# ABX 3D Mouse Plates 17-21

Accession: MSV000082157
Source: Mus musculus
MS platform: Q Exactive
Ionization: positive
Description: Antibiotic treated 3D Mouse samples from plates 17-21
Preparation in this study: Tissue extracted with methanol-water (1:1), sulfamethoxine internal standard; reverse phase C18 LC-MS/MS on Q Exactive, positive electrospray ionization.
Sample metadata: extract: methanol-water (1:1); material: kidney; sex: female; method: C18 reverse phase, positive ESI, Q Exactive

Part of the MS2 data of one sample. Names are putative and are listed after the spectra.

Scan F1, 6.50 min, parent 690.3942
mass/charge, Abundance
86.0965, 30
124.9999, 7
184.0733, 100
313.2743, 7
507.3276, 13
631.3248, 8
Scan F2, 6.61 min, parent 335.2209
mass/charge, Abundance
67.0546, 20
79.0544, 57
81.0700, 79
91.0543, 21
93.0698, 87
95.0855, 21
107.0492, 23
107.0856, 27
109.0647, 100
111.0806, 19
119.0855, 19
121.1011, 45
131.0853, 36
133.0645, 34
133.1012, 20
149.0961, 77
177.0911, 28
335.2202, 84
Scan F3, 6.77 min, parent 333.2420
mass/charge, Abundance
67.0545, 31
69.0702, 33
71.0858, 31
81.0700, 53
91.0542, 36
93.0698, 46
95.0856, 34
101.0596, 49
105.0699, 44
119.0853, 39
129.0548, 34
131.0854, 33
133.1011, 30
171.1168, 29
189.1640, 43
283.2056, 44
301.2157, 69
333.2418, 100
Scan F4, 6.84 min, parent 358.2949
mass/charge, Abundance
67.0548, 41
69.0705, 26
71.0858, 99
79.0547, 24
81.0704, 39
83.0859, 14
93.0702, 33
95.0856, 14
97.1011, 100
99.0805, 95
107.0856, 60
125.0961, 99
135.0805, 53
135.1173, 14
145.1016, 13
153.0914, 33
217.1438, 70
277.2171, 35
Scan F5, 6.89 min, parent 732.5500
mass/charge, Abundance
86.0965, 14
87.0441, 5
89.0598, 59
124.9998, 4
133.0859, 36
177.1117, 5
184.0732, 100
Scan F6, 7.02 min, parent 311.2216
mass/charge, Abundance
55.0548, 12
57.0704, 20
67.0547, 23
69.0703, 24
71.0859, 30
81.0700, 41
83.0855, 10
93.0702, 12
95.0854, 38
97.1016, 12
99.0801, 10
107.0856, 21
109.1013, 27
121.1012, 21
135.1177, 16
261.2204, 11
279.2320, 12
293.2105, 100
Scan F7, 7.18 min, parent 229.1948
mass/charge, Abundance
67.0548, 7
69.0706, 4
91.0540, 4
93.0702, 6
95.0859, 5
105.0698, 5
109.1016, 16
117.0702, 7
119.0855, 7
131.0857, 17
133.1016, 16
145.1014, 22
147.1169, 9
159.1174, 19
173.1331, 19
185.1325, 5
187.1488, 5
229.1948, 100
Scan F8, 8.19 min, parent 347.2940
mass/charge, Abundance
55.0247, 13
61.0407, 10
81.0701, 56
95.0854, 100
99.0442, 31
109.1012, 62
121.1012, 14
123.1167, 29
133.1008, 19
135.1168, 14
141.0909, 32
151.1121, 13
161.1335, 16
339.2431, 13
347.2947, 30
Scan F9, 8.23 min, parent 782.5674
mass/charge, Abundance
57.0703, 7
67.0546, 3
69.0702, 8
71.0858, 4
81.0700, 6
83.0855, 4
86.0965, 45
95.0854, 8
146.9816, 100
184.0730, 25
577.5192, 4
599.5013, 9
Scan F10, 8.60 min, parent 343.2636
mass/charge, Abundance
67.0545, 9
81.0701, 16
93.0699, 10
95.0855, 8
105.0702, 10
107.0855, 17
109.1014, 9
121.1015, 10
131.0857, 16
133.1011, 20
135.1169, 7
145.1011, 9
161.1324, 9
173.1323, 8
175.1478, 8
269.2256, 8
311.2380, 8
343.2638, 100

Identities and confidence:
F1 (690.3942): Ion formula C32H62NNaO11P+; adduct and structure open. Likely class: Glycerophospholipids.
Fragment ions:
  86.0965 = C5H12N+
  313.2743 = C19H37O3+
  507.3276 = C27H48NaO7+
F2 (335.2209): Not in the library, but it fragments like FA 18:4;O offset by +42.0106 = +C2H2O. 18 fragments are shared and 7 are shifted. That gives C20H30O4 ([M+H]+). The link is tentative.
Fragment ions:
  67.0546 = C5H7+
  79.0544 = C6H7+
  81.0700 = C6H9+
  91.0543 = C7H7+
  93.0698 = C7H9+
  95.0855 = C7H11+
  107.0492 = C7H7O+
  107.0856 = C8H11+
  109.0647 = C7H9O+
  111.0806 = C7H11O+
  119.0855 = C9H11+
  121.1011 = C9H13+
  131.0853 = C10H11+
  133.0645 = C9H9O+
  133.1012 = C10H13+
  149.0961 = C10H13O+
  177.0911 = C11H13O2+
  335.2202 = C20H31O4+ precursor
F3 (333.2420): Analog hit: PGB1 | CCCCCC(O)C=CC1=C(CCCCCCC(=O)O)C(=O)CC1 | [M+H-H2O]+ | delta +14.0157 | +CH2. 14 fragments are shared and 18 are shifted. Ion formula C21H33O3+. Treat the relationship as a lead only.
Fragment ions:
  67.0545 = C5H7+
  69.0702 = C5H9+
  71.0858 = C5H11+
  81.0700 = C6H9+
  91.0542 = C7H7+
  93.0698 = C7H9+
  95.0856 = C7H11+
  101.0596 = C5H9O2+
  105.0699 = C8H9+
  119.0853 = C9H11+
  129.0548 = C6H9O3+
  131.0854 = C10H11+
  133.1011 = C10H13+
  171.1168 = C13H15+
  283.2056 = C20H27O+
  301.2157 = C20H29O2+
  333.2418 = C21H33O3+ precursor
F4 (358.2949): Ion formula C20H40NO4+; adduct and structure open. Likely class: Fatty Acyls.
Fragment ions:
  67.0548 = C5H7+
  69.0705 = C5H9+
  71.0858 = C5H11+
  79.0547 = C6H7+
  81.0704 = C6H9+
  83.0859 = C6H11+
  93.0702 = C7H9+
  95.0856 = C7H11+
  97.1011 = C7H13+
  99.0805 = C6H11O+
  107.0856 = C8H11+
  125.0961 = C8H13O+
  135.0805 = C9H11O+
  135.1173 = C10H15+
  145.1016 = C11H13+
  153.0914 = C9H13O2+
  217.1438 = C11H21O4+
F5 (732.5500): PC 32:1, C40H78NO8P, [M+H]+; phosphatidylcholine by its class-specific fragments.
Fragment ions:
  86.0965 = C5H12N+
  87.0441 = C4H7O2+
  184.0732 = C5H15NO4P+
F6 (311.2216): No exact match. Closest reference: 8-hydroxy-8-(3-octyloxiran-2-yl)octanoic acid, CCCCCCCCC1OC1C(O)CCCCCCC(=O)O ([M+H-H2O]+ 297.2424), shifted by +13.9793 (+O -H2). 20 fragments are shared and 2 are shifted. That gives C18H31O4+. The link is tentative.
Fragment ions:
  55.0548 = C4H7+
  57.0704 = C4H9+
  67.0547 = C5H7+
  69.0703 = C5H9+
  71.0859 = C5H11+
  81.0700 = C6H9+
  83.0855 = C6H11+
  93.0702 = C7H9+
  95.0854 = C7H11+
  97.1016 = C7H13+
  99.0801 = C6H11O+
  107.0856 = C8H11+
  109.1013 = C8H13+
  121.1012 = C9H13+
  135.1177 = C10H15+
  293.2105 = C18H29O3+
F7 (229.1948): Ion formula C17H25+; adduct and structure open.
Fragment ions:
  67.0548 = C5H7+
  69.0706 = C5H9+
  91.0540 = C7H7+
  93.0702 = C7H9+
  95.0859 = C7H11+
  105.0698 = C8H9+
  109.1016 = C8H13+
  117.0702 = C9H9+
  119.0855 = C9H11+
  131.0857 = C10H11+
  133.1016 = C10H13+
  145.1014 = C11H13+
  147.1169 = C11H15+
  159.1174 = C12H15+
  173.1331 = C13H17+
  185.1325 = C14H17+
  187.1488 = C14H19+
  229.1948 = C17H25+ precursor
F8 (347.2940): Ion formula C23H39O2+; adduct and structure open.
Fragment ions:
  81.0701 = C6H9+
  95.0854 = C7H11+
  99.0442 = C5H7O2+
  109.1012 = C8H13+
  121.1012 = C9H13+
  123.1167 = C9H15+
  133.1008 = C10H13+
  135.1168 = C10H15+
  141.0909 = C8H13O2+
  151.1121 = C10H15O+
  347.2947 = C23H39O2+ precursor
F9 (782.5674): Lipid PC 34:1 (C42H82NO8P, [M+Na]+); chains and positions are not fixed.
Fragment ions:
  57.0703 = C4H9+
  69.0702 = C5H9+
  81.0700 = C6H9+
  86.0965 = C5H12N+
  95.0854 = C7H11+
  146.9816 = C2H5NaO4P+
F10 (343.2636): Ion formula C23H35O2+; adduct and structure open. Likely class: Fatty Acyls.
Fragment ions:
  67.0545 = C5H7+
  81.0701 = C6H9+
  93.0699 = C7H9+
  95.0855 = C7H11+
  105.0702 = C8H9+
  107.0855 = C8H11+
  109.1014 = C8H13+
  121.1015 = C9H13+
  131.0857 = C10H11+
  133.1011 = C10H13+
  135.1169 = C10H15+
  145.1011 = C11H13+
  161.1324 = C12H17+
  173.1323 = C13H17+
  175.1478 = C13H19+
  269.2256 = C20H29+
  343.2638 = C23H35O2+ precursor
